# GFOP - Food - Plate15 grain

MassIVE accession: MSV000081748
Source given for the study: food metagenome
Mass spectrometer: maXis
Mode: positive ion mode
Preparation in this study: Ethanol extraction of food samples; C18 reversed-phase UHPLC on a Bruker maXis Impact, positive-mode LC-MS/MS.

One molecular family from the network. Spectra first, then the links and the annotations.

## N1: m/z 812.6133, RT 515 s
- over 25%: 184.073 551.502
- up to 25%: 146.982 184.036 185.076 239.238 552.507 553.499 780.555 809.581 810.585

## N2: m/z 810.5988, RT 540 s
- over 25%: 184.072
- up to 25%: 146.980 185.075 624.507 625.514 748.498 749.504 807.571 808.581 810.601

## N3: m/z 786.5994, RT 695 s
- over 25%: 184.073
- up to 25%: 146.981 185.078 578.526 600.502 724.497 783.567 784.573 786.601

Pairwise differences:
N2 = N3 +C2 (23.999)
N1 = N2 +H2 (2.015)

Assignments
N2: Likely formula C46H84NO8P ([M+H]+, ion C46H85NO8P+).
N3: Composition C44H85NO8P+; not identified further. Likely class: Glycerophospholipids.
N1: Likely formula C46H86NO8P ([M+H]+, ion C46H87NO8P+). Likely class: Glycerophospholipids.
